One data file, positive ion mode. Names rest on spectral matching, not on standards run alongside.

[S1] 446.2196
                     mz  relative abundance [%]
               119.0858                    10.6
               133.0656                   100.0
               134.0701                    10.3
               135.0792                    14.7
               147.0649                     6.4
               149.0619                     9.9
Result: Unknown. Eluted at 5.4 min.

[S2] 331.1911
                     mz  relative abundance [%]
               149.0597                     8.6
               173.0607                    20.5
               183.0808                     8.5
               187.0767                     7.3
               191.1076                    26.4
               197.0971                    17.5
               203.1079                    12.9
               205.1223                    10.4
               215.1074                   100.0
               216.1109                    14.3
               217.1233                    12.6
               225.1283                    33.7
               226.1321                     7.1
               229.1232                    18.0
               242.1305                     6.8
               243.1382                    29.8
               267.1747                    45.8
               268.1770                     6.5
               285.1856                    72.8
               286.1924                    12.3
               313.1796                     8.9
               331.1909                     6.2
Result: [M+H]+ of carnosol (C20H26O4); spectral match. CC(C)c1cc2c(c(O)c1O)C13CCCC(C)(C)C1CC2OC3=O. Eluted at 6.2 min.
Assigned peaks: m/z 331.1909 precursor; m/z 313.1796 C20H25O3+ (H2O lost); m/z 285.1856 C19H25O2+ (CH2O2 lost); m/z 267.1747 C19H23O+ (CH2O2 + H2O lost); m/z 243.1382 C16H19O2+ (C4H8O2 lost); m/z 229.1232 C15H17O2+; m/z 225.1283 C16H17O+; m/z 217.1233 C14H17O2+; m/z 215.1074 C14H15O2+; m/z 205.1223 C13H17O2+; m/z 203.1079 C13H15O2+; m/z 197.0971 C14H13O+; m/z 191.1076 C12H15O2+; m/z 183.0808 C13H11O+; m/z 173.0607 C11H9O2+; m/z 149.0597 C9H9O2+

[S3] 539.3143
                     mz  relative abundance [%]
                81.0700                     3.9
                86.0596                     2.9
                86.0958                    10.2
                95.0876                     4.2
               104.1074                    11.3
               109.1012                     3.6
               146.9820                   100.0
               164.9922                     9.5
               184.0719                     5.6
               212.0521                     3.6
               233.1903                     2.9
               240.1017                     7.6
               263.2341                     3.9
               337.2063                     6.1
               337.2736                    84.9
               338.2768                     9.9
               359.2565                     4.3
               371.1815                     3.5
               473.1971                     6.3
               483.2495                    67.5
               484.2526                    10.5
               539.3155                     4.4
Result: Unassigned. Eluted at 6.3 min.

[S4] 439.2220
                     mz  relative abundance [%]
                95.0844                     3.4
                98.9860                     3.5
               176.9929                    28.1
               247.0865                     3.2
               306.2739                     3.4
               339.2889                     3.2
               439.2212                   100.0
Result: Not annotated. Eluted at 7.2 min.

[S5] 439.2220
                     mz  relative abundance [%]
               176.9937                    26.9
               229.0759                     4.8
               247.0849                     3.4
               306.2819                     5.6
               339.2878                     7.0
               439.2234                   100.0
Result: Unknown. Eluted at 7.2 min.

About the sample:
Source given for the study: food metagenome
Instrument: maXis
Preparation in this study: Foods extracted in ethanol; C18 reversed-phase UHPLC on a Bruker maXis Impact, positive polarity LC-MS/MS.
Extract: ethanol
Method: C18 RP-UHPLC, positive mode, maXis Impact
Material: food
Dose: 1x dilution
Data set: FOOD Project - Plate 1
